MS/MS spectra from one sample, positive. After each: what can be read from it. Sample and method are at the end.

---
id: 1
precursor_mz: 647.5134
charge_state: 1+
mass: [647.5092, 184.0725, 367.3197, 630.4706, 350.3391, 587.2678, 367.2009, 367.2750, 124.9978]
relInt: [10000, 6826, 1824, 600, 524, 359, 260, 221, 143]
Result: sphingomyelin; SM 30:1;O2; C35H71N2O6P; [M+H]+. Sum composition; the individual chains are not resolved. Elutes at 4.4 min.
Peaks: m/z 184.0725 C5H15NO4P+; m/z 350.3391 C23H44NO+; m/z 367.3197 C23H43O3+; m/z 647.5092 precursor

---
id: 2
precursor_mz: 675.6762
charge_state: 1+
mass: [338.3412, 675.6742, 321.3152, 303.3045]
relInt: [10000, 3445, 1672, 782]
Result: Ion formula C44H87N2O2+; adduct and structure open. Class: Fatty Acyls. Elutes at 4.5 min.
Peaks: m/z 303.3045 C22H39+; m/z 321.3152 C22H41O+; m/z 338.3412 C22H44NO+; m/z 675.6742 precursor

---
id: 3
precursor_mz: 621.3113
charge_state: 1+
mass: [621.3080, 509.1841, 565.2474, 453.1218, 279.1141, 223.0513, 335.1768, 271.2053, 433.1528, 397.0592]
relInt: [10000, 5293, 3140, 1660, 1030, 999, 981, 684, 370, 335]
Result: Ion C33H51O7P2+, likely [M+H]+ of C33H50O7P2; structure open. Class: Benzene and substituted derivatives. Elutes at 4.7 min.
Candidates for C33H50O7P2 [M+H]+, with the chance of each: 0.30 CC(C)(C)c1ccc(OP2OCC3(CO2)COP(=O)(Oc2ccc(C(C)(C)C)cc2C(C)(C)C)OC3)c(C(C)(C)C)c1; 0.04 CC(C)(C)c1ccc(OP2(=O)OCC3(CO2)COP(=O)(c2ccc(C(C)(C)C)cc2C(C)(C)C)OC3)c(C(C)(C)C)c1 (in silico); 0.66 other
Peaks: m/z 223.0513 C11H12O3P+; m/z 271.2053 C19H27O+; m/z 279.1141 C15H20O3P+; m/z 397.0592 C17H19O7P2+; m/z 433.1528 C19H31O7P2+; m/z 453.1218 C21H27O7P2+; m/z 509.1841 C25H35O7P2+; m/z 565.2474 C29H43O7P2+ (loss of C4H8); m/z 621.3080 precursor

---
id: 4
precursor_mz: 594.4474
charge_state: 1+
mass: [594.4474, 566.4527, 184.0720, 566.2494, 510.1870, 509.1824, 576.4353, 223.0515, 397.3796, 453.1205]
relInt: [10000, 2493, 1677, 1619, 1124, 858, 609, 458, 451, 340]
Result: [M+H]+ of LPC 23:0, C31H64NO7P (rule-based lipid annotation). Elutes at 4.8 min.
Peaks: m/z 184.0720 C5H15NO4P+; m/z 223.0515 C11H12O3P+; m/z 397.3796 C29H49+; m/z 566.4527 C30H65NO6P+ (loss of CO); m/z 576.4353 C31H63NO6P+ (loss of H2O); m/z 594.4474 precursor

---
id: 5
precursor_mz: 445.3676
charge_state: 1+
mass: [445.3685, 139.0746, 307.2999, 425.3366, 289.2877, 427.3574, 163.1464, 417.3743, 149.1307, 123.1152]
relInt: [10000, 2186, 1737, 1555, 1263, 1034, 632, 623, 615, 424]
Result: Ion formula C29H49O3+; adduct and structure open. Elutes at 5.1 min.
Peaks: m/z 139.0746 C8H11O2+; m/z 289.2877 C21H37+; m/z 307.2999 C21H39O+; m/z 417.3743 C28H49O2+ (loss of CO); m/z 427.3574 C29H47O2+ (loss of H2O); m/z 445.3685 precursor

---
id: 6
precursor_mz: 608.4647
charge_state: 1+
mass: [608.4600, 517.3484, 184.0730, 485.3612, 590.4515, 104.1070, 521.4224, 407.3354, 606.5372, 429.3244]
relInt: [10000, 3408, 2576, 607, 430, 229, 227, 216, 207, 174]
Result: [M+H]+ of LPC 24:0, C32H66NO7P (rule-based lipid annotation). Elutes at 5.1 min.
Peaks: m/z 104.1070 C5H14NO+; m/z 184.0730 C5H15NO4P+; m/z 485.3612 C24H54O7P+; m/z 590.4515 C32H65NO6P+ (loss of H2O); m/z 608.4600 precursor

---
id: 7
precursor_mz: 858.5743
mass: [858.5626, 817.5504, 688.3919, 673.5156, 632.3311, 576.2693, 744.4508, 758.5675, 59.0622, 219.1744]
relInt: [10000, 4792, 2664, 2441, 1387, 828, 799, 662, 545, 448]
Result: No confident match or formula. Elutes at 5.2 min.

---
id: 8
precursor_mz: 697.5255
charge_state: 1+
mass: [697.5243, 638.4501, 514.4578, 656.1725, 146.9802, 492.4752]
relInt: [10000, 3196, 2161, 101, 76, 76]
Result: [M+Na]+ of SM 32:1;O2, C37H75N2O6P. Elutes at 5.2 min.
Peaks: m/z 638.4501 C34H66NNaO6P+ (loss of C3H9N); m/z 697.5243 precursor

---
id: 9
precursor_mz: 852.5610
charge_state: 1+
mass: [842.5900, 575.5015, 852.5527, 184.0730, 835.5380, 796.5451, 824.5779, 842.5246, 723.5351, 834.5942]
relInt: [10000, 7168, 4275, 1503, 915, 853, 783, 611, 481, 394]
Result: Lipid: PI 34:2 (C43H79O13P, [M+NH4]+). Only the total of carbons and double bonds is known. Elutes at 5.3 min.
Peaks: m/z 575.5015 C37H67O4+; m/z 835.5380 C43H80O13P+ (loss of NH3); m/z 852.5527 precursor

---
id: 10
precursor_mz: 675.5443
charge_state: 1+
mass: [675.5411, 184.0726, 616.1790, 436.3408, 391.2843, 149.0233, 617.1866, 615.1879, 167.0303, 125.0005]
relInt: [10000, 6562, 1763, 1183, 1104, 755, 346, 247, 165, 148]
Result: Lipid: SM 32:1;O2 (C37H75N2O6P, [M+H]+). Elutes at 5.3 min.
Peaks: m/z 149.0233 C8H5O3+; m/z 184.0726 C5H15NO4P+; m/z 675.5411 precursor

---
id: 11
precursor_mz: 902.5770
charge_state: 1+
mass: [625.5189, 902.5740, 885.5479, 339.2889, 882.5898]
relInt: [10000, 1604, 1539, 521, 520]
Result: phosphatidylinositol; PI 38:5; C47H81O13P; [M+NH4]+. Elutes at 5.3 min.
Peaks: m/z 339.2889 C21H39O3+; m/z 885.5479 C47H82O13P+ (loss of NH3); m/z 902.5740 precursor

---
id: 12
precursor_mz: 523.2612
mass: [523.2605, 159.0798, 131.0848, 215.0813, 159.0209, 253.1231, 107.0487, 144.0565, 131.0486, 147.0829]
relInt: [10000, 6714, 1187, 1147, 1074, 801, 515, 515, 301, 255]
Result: No annotation. Elutes at 5.3 min.

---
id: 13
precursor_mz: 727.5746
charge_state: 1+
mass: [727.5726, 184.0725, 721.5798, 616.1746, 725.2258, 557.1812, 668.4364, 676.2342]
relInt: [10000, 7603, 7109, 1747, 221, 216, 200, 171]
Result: sphingomyelin; SM 36:3;O2; C41H79N2O6P; [M+H]+. Only the total of carbons and double bonds is known. Elutes at 5.6 min.
Peaks: m/z 184.0725 C5H15NO4P+; m/z 727.5726 precursor

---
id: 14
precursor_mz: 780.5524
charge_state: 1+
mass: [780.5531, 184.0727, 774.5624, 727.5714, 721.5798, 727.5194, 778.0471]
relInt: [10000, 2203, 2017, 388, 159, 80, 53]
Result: [M+H]+ of PC 36:5, C44H78NO8P (rule-based lipid annotation). Elutes at 5.6 min.
Peaks: m/z 184.0727 C5H15NO4P+; m/z 780.5531 precursor

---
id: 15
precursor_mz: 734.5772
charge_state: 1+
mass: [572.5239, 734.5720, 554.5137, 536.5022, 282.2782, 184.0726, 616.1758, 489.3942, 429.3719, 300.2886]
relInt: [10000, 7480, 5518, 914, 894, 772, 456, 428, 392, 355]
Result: Ion C40H80NO10+, likely [M+H]+ of C40H79NO10; structure open. Class: Sphingolipids. Elutes at 5.8 min.
Peaks: m/z 282.2782 C18H36NO+; m/z 536.5022 C34H66NO3+; m/z 554.5137 C34H68NO4+; m/z 572.5239 C34H70NO5+; m/z 734.5720 precursor

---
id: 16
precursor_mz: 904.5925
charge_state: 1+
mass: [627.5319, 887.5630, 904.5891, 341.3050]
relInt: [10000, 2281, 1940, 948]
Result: phosphatidylinositol; PI 38:4; C47H83O13P; [M+NH4]+. Elutes at 5.9 min.
Peaks: m/z 341.3050 C21H41O3+; m/z 627.5319 C41H71O4+; m/z 887.5630 C47H84O13P+ (loss of NH3); m/z 904.5891 precursor

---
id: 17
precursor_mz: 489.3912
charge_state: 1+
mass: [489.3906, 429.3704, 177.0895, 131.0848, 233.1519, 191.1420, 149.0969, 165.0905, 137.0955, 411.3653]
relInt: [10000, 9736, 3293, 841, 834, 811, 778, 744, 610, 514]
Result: Ion formula C31H53O4+; adduct and structure open. Elutes at 5.9 min.
Peaks: m/z 131.0848 C10H11+; m/z 137.0955 C9H13O+; m/z 149.0969 C10H13O+; m/z 165.0905 C10H13O2+; m/z 177.0895 C11H13O2+; m/z 191.1420 C13H19O+; m/z 233.1519 C15H21O2+; m/z 429.3704 C29H49O2+ (loss of C2H4O2); m/z 489.3906 precursor

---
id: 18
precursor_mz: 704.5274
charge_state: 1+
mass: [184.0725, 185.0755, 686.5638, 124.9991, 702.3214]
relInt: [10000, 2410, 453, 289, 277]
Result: phosphatidylcholine; PC 30:1; C38H74NO8P; [M+H]+. Sum composition; the individual chains are not resolved. Elutes at 5.9 min.
Peaks: m/z 184.0725 C5H15NO4P+

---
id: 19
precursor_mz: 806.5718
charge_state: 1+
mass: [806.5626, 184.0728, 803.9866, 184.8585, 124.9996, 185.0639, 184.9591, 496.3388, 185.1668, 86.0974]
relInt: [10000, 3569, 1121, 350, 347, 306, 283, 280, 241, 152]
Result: Lipid: PC 38:6 (C46H80NO8P, [M+H]+). Only the total of carbons and double bonds is known. Elutes at 6.1 min.
Peaks: m/z 86.0974 C5H12N+; m/z 124.9996 C2H6O4P+; m/z 184.0728 C5H15NO4P+; m/z 806.5626 precursor

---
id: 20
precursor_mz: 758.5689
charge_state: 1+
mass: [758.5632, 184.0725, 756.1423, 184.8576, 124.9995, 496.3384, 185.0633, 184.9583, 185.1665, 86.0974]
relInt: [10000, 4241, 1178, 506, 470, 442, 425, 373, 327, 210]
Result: Lipid: PC 34:2 (C42H80NO8P, [M+H]+). Elutes at 6.3 min.
Peaks: m/z 86.0974 C5H12N+; m/z 124.9995 C2H6O4P+; m/z 184.0725 C5H15NO4P+; m/z 496.3384 C24H51NO7P+; m/z 758.5632 precursor

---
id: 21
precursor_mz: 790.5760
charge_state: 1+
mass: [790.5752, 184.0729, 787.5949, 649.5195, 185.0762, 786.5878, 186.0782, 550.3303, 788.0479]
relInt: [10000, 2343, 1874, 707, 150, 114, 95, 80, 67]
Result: Level 3: PC O-38:7 | C46H80NO7P | [M+H]+. Sum composition; the individual chains are not resolved. Elutes at 6.5 min.
Peaks: m/z 184.0729 C5H15NO4P+; m/z 790.5752 precursor

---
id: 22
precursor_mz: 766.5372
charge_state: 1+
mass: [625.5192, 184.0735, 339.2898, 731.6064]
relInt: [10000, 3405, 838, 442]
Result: Ion formula C43H77NO8P+; adduct and structure open. Class: Glycerophospholipids. Elutes at 6.5 min.
Peaks: m/z 184.0735 C5H15NO4P+; m/z 339.2898 C21H39O3+; m/z 625.5192 C41H69O4+

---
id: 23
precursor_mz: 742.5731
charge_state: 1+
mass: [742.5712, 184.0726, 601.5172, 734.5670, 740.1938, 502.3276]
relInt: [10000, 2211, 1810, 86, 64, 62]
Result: [M+H]+ of PC O-34:3, C42H80NO7P (rule-based lipid annotation). Elutes at 6.7 min.
Peaks: m/z 184.0726 C5H15NO4P+; m/z 601.5172 C39H69O4+; m/z 742.5712 precursor

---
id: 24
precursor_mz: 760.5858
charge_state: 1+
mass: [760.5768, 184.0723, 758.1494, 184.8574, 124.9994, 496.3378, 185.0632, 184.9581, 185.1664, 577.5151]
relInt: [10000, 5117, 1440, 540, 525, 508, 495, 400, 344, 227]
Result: Level 3: PC 34:1 | C42H82NO8P | [M+H]+. Only the total of carbons and double bonds is known. Elutes at 6.7 min.
Peaks: m/z 124.9994 C2H6O4P+; m/z 184.0723 C5H15NO4P+; m/z 496.3378 C24H51NO7P+; m/z 577.5151 C37H69O4+; m/z 760.5768 precursor

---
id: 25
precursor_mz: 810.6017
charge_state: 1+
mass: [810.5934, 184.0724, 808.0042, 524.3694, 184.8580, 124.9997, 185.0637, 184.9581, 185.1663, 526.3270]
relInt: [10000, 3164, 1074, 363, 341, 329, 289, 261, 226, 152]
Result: [M+H]+ of PC 38:4, C46H84NO8P (rule-based lipid annotation). Elutes at 6.9 min.
Peaks: m/z 124.9997 C2H6O4P+; m/z 184.0724 C5H15NO4P+; m/z 524.3694 C26H55NO7P+; m/z 526.3270 C28H49NO6P+; m/z 810.5934 precursor

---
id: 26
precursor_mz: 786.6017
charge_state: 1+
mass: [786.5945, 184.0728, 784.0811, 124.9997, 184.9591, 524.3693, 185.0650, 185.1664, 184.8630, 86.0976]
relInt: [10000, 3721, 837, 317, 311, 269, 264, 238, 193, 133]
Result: Fragments are those of a phosphatidylcholine. Mass fits PC 36:2, C44H84NO8P, as [M+H]+. Only the total of carbons and double bonds is known. Elutes at 6.9 min.
Peaks: m/z 124.9997 C2H6O4P+; m/z 184.0728 C5H15NO4P+; m/z 524.3693 C26H55NO7P+; m/z 786.5945 precursor

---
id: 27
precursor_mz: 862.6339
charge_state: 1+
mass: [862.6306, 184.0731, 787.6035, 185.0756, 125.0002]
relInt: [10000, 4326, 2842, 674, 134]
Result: [M+H]+ of PC 42:6, C50H88NO8P (rule-based lipid annotation). Only the total of carbons and double bonds is known. Elutes at 7.1 min.
Peaks: m/z 184.0731 C5H15NO4P+; m/z 787.6035 C48H84O6P+ (loss of C2H5NO2); m/z 862.6306 precursor

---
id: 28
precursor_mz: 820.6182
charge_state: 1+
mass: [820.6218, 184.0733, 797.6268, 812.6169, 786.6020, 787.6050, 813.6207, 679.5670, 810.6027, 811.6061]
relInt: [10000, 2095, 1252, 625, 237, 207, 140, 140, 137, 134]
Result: ether phosphatidylcholine; PC O-40:6; C48H86NO7P; [M+H]+. Elutes at 7.1 min.
Peaks: m/z 184.0733 C5H15NO4P+; m/z 820.6218 precursor

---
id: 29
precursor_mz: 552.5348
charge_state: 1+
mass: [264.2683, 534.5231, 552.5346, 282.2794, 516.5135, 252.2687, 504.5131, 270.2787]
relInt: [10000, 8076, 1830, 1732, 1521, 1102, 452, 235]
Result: [M+H]+ of Cer 18:1;O2/17:0, C35H69NO3 (rule-based lipid annotation). Double-bond positions are not determined. Elutes at 7.1 min.
Peaks: m/z 252.2687 C17H34N+; m/z 264.2683 C18H34N+; m/z 282.2794 C18H36NO+; m/z 504.5131 C34H66NO+ (loss of CH4O2); m/z 516.5135 C35H66NO+ (loss of 2 H2O); m/z 534.5231 C35H68NO2+ (loss of H2O); m/z 552.5346 precursor

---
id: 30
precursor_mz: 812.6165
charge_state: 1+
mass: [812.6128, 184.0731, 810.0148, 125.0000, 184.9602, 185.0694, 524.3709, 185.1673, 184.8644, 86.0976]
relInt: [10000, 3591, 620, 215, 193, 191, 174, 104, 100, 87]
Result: phosphatidylcholine; PC 38:3; C46H86NO8P; [M+H]+. Elutes at 7.2 min.
Peaks: m/z 125.0000 C2H6O4P+; m/z 184.0731 C5H15NO4P+; m/z 524.3709 C26H55NO7P+; m/z 812.6128 precursor

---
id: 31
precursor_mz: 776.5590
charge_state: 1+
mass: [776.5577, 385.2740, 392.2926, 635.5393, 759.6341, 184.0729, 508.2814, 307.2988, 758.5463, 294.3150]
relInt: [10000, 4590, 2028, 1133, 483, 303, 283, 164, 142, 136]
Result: Ion formula C45H79NO7P+; adduct and structure open. Class: Glycerophospholipids. Elutes at 7.2 min.
Peaks: m/z 184.0729 C5H15NO4P+; m/z 508.2814 C27H43NO6P+; m/z 635.5393 C43H71O3+; m/z 776.5577 precursor

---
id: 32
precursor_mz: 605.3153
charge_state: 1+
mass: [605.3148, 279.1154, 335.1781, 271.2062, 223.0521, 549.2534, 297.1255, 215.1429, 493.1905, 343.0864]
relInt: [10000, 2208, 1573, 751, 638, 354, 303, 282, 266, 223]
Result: Neutral formula C33H50O6P2 ([M+H]+); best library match Bis (2,4-di-tert-butylphenyl) pentaerythritol diphosphite, SMILES CC(C)(C)c1ccc(OP2OCC3(CO2)COP(Oc2ccc(C(C)(C)C)cc2C(C)(C)C)OC3)c(C(C)(C)C)c1. A positional isomer or stereoisomer could give the same spectrum. Elutes at 7.3 min.
Peaks: m/z 215.1429 C15H19O+; m/z 223.0521 C11H12O3P+; m/z 271.2062 C19H27O+; m/z 335.1781 C19H28O3P+; m/z 605.3148 precursor

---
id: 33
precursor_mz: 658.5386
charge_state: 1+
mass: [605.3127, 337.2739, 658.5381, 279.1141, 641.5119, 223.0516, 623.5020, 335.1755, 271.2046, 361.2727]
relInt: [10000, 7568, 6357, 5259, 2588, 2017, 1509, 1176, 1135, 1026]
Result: [M+NH4]+ of DG 18:2_20:4, C41H68O5 (rule-based lipid annotation). Elutes at 7.3 min.
Peaks: m/z 271.2046 C19H27O+; m/z 337.2739 C21H37O3+; m/z 361.2727 C23H37O3+; m/z 623.5020 C41H67O4+ (loss of H2O + NH3); m/z 641.5119 C41H69O5+ (loss of NH3); m/z 658.5381 precursor

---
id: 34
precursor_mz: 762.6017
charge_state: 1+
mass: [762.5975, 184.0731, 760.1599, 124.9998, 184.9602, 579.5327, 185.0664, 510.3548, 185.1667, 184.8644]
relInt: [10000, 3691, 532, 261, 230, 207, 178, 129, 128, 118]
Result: Lipid: PC 34:0 (C42H84NO8P, [M+H]+). Only the total of carbons and double bonds is known. Elutes at 7.3 min.
Peaks: m/z 124.9998 C2H6O4P+; m/z 184.0731 C5H15NO4P+; m/z 579.5327 C37H71O4+; m/z 762.5975 precursor

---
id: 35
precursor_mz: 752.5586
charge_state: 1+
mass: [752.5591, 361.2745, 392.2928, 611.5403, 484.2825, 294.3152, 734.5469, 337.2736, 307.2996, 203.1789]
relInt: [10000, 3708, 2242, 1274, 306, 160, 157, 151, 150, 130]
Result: [M+H]+ of PE O-38:5, C43H78NO7P. Elutes at 7.3 min.
Peaks: m/z 294.3152 C20H40N+; m/z 307.2996 C21H39O+; m/z 337.2736 C21H37O3+; m/z 361.2745 C23H37O3+; m/z 484.2825 C25H43NO6P+; m/z 611.5403 C41H71O3+; m/z 734.5469 C43H77NO6P+ (loss of H2O); m/z 752.5591 precursor

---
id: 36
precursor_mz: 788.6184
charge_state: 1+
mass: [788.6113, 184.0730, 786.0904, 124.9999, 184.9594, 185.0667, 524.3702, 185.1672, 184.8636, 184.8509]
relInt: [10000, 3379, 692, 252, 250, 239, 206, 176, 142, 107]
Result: phosphatidylcholine; PC 36:1; C44H86NO8P; [M+H]+. Elutes at 7.4 min.
Peaks: m/z 124.9999 C2H6O4P+; m/z 184.0730 C5H15NO4P+; m/z 524.3702 C26H55NO7P+; m/z 788.6113 precursor

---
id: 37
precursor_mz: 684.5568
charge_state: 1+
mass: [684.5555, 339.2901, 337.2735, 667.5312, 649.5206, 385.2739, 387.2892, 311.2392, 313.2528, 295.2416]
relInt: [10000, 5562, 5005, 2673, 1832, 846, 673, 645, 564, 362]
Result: diacylglycerol; DG 40:7; C43H70O5; [M+NH4]+. Sum composition; the individual chains are not resolved. Elutes at 7.6 min.
Peaks: m/z 295.2416 C22H31+; m/z 313.2528 C22H33O+; m/z 337.2735 C21H37O3+; m/z 339.2901 C21H39O3+; m/z 385.2739 C25H37O3+; m/z 387.2892 C25H39O3+; m/z 649.5206 C43H69O4+ (loss of H2O + NH3); m/z 667.5312 C43H71O5+ (loss of NH3); m/z 684.5555 precursor

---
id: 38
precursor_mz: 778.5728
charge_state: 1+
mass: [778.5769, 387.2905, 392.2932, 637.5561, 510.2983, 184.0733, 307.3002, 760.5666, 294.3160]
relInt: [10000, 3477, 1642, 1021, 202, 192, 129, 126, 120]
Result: Ion formula C45H81NO7P+; adduct and structure open. Class: Glycerophospholipids. Elutes at 7.6 min.
Peaks: m/z 184.0733 C5H15NO4P+; m/z 387.2905 C25H39O3+; m/z 510.2983 C27H45NO6P+; m/z 637.5561 C43H73O3+; m/z 778.5769 precursor

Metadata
Organism: Mus musculus
Study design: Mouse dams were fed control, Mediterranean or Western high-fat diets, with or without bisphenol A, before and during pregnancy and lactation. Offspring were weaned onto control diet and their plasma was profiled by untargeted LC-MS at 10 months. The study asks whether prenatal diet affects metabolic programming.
Sample: material: plasma; time: 10 months; treatment: maternal control diet plus BPA
Data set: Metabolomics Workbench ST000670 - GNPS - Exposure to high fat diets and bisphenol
